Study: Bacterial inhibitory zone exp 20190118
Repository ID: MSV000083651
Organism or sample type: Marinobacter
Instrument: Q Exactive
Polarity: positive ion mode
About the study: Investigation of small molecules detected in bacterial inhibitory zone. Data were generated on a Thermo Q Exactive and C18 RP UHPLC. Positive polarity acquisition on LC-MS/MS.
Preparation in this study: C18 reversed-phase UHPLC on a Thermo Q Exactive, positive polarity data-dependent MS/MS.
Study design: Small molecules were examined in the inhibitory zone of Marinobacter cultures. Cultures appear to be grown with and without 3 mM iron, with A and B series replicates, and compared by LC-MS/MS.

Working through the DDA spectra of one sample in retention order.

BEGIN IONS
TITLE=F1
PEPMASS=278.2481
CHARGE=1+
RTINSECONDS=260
97.0650 23 C6H9O+
107.0859 5 C8H11+
109.0648 5 C7H9O+
115.0755 19
121.0654 7 C8H9O+
125.0599 7
131.0856 4 C10H11+
135.0804 10 C9H11O+
149.0963 27 C10H13O+
163.1119 69 C11H15O+
177.1272 11 C12H17O+
183.9125 4
213.9228 18
231.9331 5
233.1903 100 C16H25O+ loss of C2H7N
278.2482 98 C18H32NO+ (precursor)
END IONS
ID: The ion is C18H32NO+.

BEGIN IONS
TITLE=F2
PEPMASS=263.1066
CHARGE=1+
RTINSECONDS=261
91.0543 15 C7H7+
103.0542 7 C8H7+
105.0337 6 C7H5O+
117.0700 6 C9H9+
131.0493 31 C9H7O+
133.0283 6 C8H5O2+
133.0648 19 C9H9O+
135.0440 8 C8H7O2+
136.0475 5
193.1014 5 C15H13+ loss of C3H2O2
202.0777 9
217.1016 40 C17H13+ loss of CH2O2
221.0961 16 C16H13O+ loss of C2H2O
227.0858 17 C18H11+ loss of 2 H2O
230.1093 6
235.1122 33 C17H15O+ loss of CO
245.0964 93 C18H13O+ loss of H2O
245.1323 7
263.1067 100 C18H15O2+ (precursor)
END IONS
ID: The ion is C18H15O2+.

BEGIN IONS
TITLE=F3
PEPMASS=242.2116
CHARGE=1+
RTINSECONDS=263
81.0701 6 C6H9+
83.0855 4 C6H11+
85.0647 1 C5H9O+
91.0544 1 C7H7+
95.0856 16 C7H11+
97.0647 2 C6H9O+
97.1015 1 C7H13+
99.0808 1 C6H11O+
105.0701 2 C8H9+
107.0492 1 C7H7O+
109.1014 5 C8H13+
113.0597 1 C6H9O2+
119.0853 1 C9H11+
121.1006 1 C9H13+
133.1014 1 C10H13+
137.0968 2
148.0215 13
161.1324 5 C12H17+ loss of C2H11NO2
179.1430 2 C12H19O+ loss of C2H9NO
189.1639 1 C14H21+ loss of 2 H2O + NH3
214.2165 8 C13H28NO+ loss of CO
242.2116 100 C14H28NO2+ (precursor)
END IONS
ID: The ion is C14H28NO2+.

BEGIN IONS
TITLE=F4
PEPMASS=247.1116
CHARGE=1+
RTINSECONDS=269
91.0543 45 C7H7+
103.0543 8 C8H7+
115.0543 43 C9H7+
117.0699 90 C9H9+
119.0492 11 C8H7O+
124.0870 20
131.0491 14 C9H7O+
165.0481 5
191.0858 7 C15H11+ loss of C3H4O
204.0934 6
217.1013 4 C17H13+ loss of CH2O
219.0841 6
219.1170 49 C17H15+ loss of CO
228.0935 6
229.1014 100 C18H13+ loss of H2O
247.1108 50 C18H15O+ (precursor)
END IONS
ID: The ion is C18H15O+.

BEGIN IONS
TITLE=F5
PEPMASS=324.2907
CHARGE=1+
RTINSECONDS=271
79.0544 3 C6H7+
81.0701 12 C6H9+
85.0649 3 C5H9O+
93.0700 5 C7H9+
95.0856 14 C7H11+
97.0649 3 C6H9O+
99.0807 4 C6H11O+
107.0857 4 C8H11+
109.1012 7 C8H13+
114.0916 3 C6H12NO+
121.1010 5 C9H13+
123.1167 4 C9H15+
131.0851 2 C10H11+
135.1172 4 C10H15+
157.0680 3
167.9939 3
226.2170 5 C14H28NO+ loss of C6H10O
261.2212 3 C18H29O+ loss of C2H9NO
263.7334 3
279.2321 10 C18H31O2+ loss of C2H7N
306.2794 9 C20H36NO+ loss of H2O
324.2899 100 C20H38NO2+ (precursor)
END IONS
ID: The ion is C20H38NO2+.

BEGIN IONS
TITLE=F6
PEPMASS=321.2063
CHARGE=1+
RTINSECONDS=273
79.0545 43 C6H7+
81.0702 65 C6H9+
88.0216 59
91.0544 50 C7H7+
93.0700 55 C7H9+
95.0856 47 C7H11+
97.0649 44 C6H9O+
105.0702 52 C8H9+
107.0856 43 C8H11+
117.0700 30 C9H9+
119.0858 50 C9H11+
121.1011 41 C9H13+
131.0856 76 C10H11+
133.1010 78 C10H13+
145.1013 38 C11H13+
157.1012 34 C12H13+
159.1172 42 C12H15+
173.1329 32 C13H17+
183.1170 35
185.1327 33 C14H17+
227.1433 29 C16H19O+ loss of C3H10O3
321.2041 100 C19H29O4+ (precursor)
END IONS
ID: Ion C19H29O4+, likely [M+H]+ of C19H28O4; structure open.

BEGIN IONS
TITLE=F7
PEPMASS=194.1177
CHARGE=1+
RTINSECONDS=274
107.0493 3 C7H7O+ loss of C4H9NO
135.0441 49 C8H7O2+ loss of C3H9N
162.0516 11
171.0566 3
194.1177 100 C11H16NO2+ (precursor)
END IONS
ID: The ion is C11H16NO2+.

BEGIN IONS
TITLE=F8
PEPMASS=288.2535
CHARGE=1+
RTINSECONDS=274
88.0758 100 C4H10NO+
106.0863 33 C4H12NO2+
227.2008 52 C14H27O2+ loss of C2H7NO
288.2538 35 C16H34NO3+ (precursor)
END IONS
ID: [M+H]+ of Lauryl diethanolamide (C16H33NO3); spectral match. CCCCCCCCCCCC(=O)N(CCO)CCO The spectrum does not place double bonds or branches. (Lipids and lipid-like molecules > Fatty Acyls)

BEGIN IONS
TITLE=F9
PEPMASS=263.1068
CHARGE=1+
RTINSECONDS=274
91.0543 6 C7H7+
103.0544 74 C8H7+
107.0492 7 C7H7O+
115.0544 5 C9H7+
117.0700 5 C9H9+
131.0493 100 C9H7O+
133.0285 7 C8H5O2+
135.0440 5 C8H7O2+
138.0914 4
145.0650 7 C10H9O+
157.1338 24
202.0777 5
207.1174 6 C16H15+ loss of C2O2
217.1015 20 C17H13+ loss of CH2O2
227.0859 18 C18H11+ loss of 2 H2O
235.1122 14 C17H15O+ loss of CO
245.0965 88 C18H13O+ loss of H2O
263.1067 61 C18H15O2+ (precursor)
END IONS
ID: The ion is C18H15O2+.

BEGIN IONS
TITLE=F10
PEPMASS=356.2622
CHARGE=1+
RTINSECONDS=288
79.0545 5 C6H7+
81.0701 7 C6H9+
87.0265 10 C4H7S+
93.0701 7 C7H9+
95.0855 7 C7H11+
97.0109 5 C5H5S+
107.0856 7 C8H11+
114.0916 5 C6H12NO+
117.0696 5 C9H9+
121.1014 5 C9H13+
127.0580 5 C7H11S+
133.1012 5 C10H13+
149.1326 4 C11H17+
155.0887 4 C9H15S+
169.1046 4 C10H17S+
183.1198 5 C11H19S+
259.2065 5 C18H27O+ loss of C2H11NOS
293.1928 14 C18H29OS+ loss of C2H9NO
304.2642 6 C20H34NO+ loss of H4OS
311.2041 22 C18H31O2S+ loss of C2H7N
338.2504 8 C20H36NOS+ loss of H2O
356.2618 100 C20H38NO2S+ (precursor)
END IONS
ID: Level 4: C20H37NO2S | [M+H]+.

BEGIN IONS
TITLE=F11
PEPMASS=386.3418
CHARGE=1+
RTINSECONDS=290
81.0701 5 C6H9+
91.0543 8 C7H7+
95.0856 10 C7H11+
97.1013 5 C7H13+
105.0699 8 C8H9+
109.1012 6 C8H13+
117.0699 9 C9H9+
119.0857 2 C9H11+
123.1167 4 C9H15+
129.0699 7 C10H9+
131.0856 14 C10H11+
137.1325 7 C10H17+
143.0857 7 C11H11+
145.1013 11 C11H13+
155.0854 2 C12H11+
157.1012 10 C12H13+
159.1168 2 C12H15+
169.1013 2 C13H13+
171.1168 4 C13H15+
185.1324 2 C14H17+
241.1951 4 C18H25+
386.3420 100 C26H44NO+ (precursor)
END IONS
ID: The ion is C26H44NO+.

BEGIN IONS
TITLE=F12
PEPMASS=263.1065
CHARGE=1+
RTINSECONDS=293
91.0543 8 C7H7+
131.0492 4 C9H7O+
217.1013 14 C17H13+ loss of CH2O2
227.0856 18 C18H11+ loss of 2 H2O
245.0963 100 C18H13O+ loss of H2O
263.1066 16 C18H15O2+ (precursor)
END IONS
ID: The ion is C18H15O2+.

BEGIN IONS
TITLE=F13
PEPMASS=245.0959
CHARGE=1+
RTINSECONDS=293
81.0702 3
95.0857 2
105.0334 7 C7H5O+
107.0855 2
115.0541 2 C9H7+
122.0601 2
123.0632 2
163.0949 2
185.1324 4
202.0775 9 C16H10+•
215.0854 6 C17H11+ loss of CH2O
216.0933 2
217.1013 25 C17H13+ loss of CO
226.0781 4 C18H10+•
227.0856 27 C18H11+ loss of H2O
227.1435 5
227.1782 2
228.0936 5 C18H12+•
228.2039 2
230.1092 12
231.0804 4 C17H11O+ loss of CH2
245.0963 100 C18H13O+ (precursor)
END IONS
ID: The ion is C18H13O+. May be an in-source fragment of F12.

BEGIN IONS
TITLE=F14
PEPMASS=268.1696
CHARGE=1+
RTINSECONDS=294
79.0544 2 C6H7+
91.0542 15 C7H7+
93.0699 8 C7H9+
95.0856 2 C7H11+
100.1121 3 C6H14N+
105.0335 10 C7H5O+
105.0700 25 C8H9+
109.1013 3 C8H13+
119.0492 12 C8H7O+
119.0855 2 C9H11+
122.0601 13 C7H8NO+
133.1011 7 C10H13+
136.0758 53 C8H10NO+
147.1168 3 C11H15+
215.0856 3
268.1693 100 C18H22NO+ (precursor)
END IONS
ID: Ion C18H22NO+, likely [M+H]+ of C18H21NO; structure open. Class: Benzene and substituted derivatives.

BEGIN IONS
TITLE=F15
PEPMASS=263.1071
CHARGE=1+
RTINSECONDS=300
91.0542 12 C7H7+
115.0543 11 C9H7+
117.0699 9 C9H9+
131.0495 6 C9H7O+
133.0285 46 C8H5O2+
135.0440 28 C8H7O2+
147.0444 6 C9H7O2+
202.0779 8
217.1015 39 C17H13+ loss of CH2O2
227.0856 20 C18H11+ loss of 2 H2O
245.0963 100 C18H13O+ loss of H2O
263.1068 36 C18H15O2+ (precursor)
END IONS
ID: The ion is C18H15O2+.

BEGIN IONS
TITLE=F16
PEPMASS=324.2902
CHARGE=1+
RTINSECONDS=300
79.0545 5 C6H7+
81.0701 11 C6H9+
83.0856 6 C6H11+
91.0544 4 C7H7+
93.0700 10 C7H9+
95.0856 14 C7H11+
97.0649 5 C6H9O+
107.0856 7 C8H11+
109.1012 6 C8H13+
114.0917 5 C6H12NO+
119.0860 5 C9H11+
121.1013 13 C9H13+
135.1172 8 C10H15+
142.1231 4 C8H16NO+
145.1018 4 C11H13+
233.2258 6 C17H29+ loss of C3H9NO2
243.2119 5 C18H27+ loss of C2H11NO2
261.2211 7 C18H29O+ loss of C2H9NO
279.2334 4 C18H31O2+ loss of C2H7N
296.2952 15 C19H38NO+ loss of CO
306.2808 11 C20H36NO+ loss of H2O
324.2911 100 C20H38NO2+ (precursor)
END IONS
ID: The ion is C20H38NO2+.

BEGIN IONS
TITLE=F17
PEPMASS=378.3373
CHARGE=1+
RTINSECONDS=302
81.0700 9 C6H9+
83.0857 10 C6H11+
95.0855 11 C7H11+
97.0648 6 C6H9O+
99.0442 5 C5H7O2+
100.1121 100 C6H14N+
109.1012 6 C8H13+
117.0699 4 C9H9+
121.1012 4 C9H13+
246.0994 4
279.2319 10 C18H31O2+ loss of C6H13N
342.1358 4
360.1443 6
360.3266 7 C24H42NO+ loss of H2O
378.3371 56 C24H44NO2+ (precursor)
END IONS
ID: Ion C24H44NO2+, likely [M+H]+ of C24H43NO2; structure open.

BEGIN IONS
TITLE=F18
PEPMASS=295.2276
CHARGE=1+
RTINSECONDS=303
79.0545 17 C6H7+
81.0701 29 C6H9+
90.9767 68
91.0543 17 C7H7+
95.0856 34 C7H11+
107.0856 18 C8H11+
109.1012 27 C8H13+
117.0700 24 C9H9+
119.0856 19 C9H11+
121.1013 20 C9H13+
123.0418 27
123.0804 24 C8H11O+
133.1011 16 C10H13+
137.0961 20 C9H13O+
158.9642 32
165.0185 47
179.0681 27
195.0997 27
237.1098 60
249.2211 18 C17H29O+ loss of CH2O2
277.2175 100 C18H29O2+ loss of H2O
295.2282 66 C18H31O3+ (precursor)
END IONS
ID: The ion is C18H31O3+.

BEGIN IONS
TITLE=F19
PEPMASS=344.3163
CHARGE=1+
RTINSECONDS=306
81.0701 10 C6H9+
83.0857 7 C6H11+
95.0856 13 C7H11+
97.1013 6 C7H13+
109.1012 10 C8H13+
114.0914 5 C6H12NO+
121.1012 4 C9H13+
123.1171 4 C9H15+
133.1011 4 C10H13+
184.1695 5 C11H22NO+
255.2320 6 C16H31O2+ loss of C4H11NO
308.2949 70 C20H38NO+ loss of 2 H2O
326.3056 100 C20H40NO2+ loss of H2O
344.3197 9 C20H42NO3+ (precursor)
END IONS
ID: Ion C20H42NO3+, likely [M+H]+ of C20H41NO3; structure open.

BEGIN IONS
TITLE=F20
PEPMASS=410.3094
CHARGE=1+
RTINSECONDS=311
79.0545 5 C6H7+
81.0700 8 C6H9+
83.0858 9 C6H11+
91.0543 5 C7H7+
93.0699 7 C7H9+
95.0856 7 C7H11+
98.0965 6 C6H12N+
100.1121 59 C6H14N+
107.0854 7 C8H11+
109.1015 5 C8H13+
117.0698 12 C9H9+
121.1012 7 C9H13+
127.0574 8 C7H11S+
133.1013 5 C10H13+
155.0889 5 C9H15S+
264.2320 6 C17H30NO+
293.1929 18 C18H29OS+
310.2200 23 C18H32NOS+
311.2038 16 C18H31O2S+ loss of C6H13N
358.3105 5 C24H40NO+ loss of H4OS
392.2991 5 C24H42NOS+ loss of H2O
410.3091 100 C24H44NO2S+ (precursor)
END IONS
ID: Formula C24H43NO2S ([M+H]+), rings plus double bonds: 4. No structure assigned.
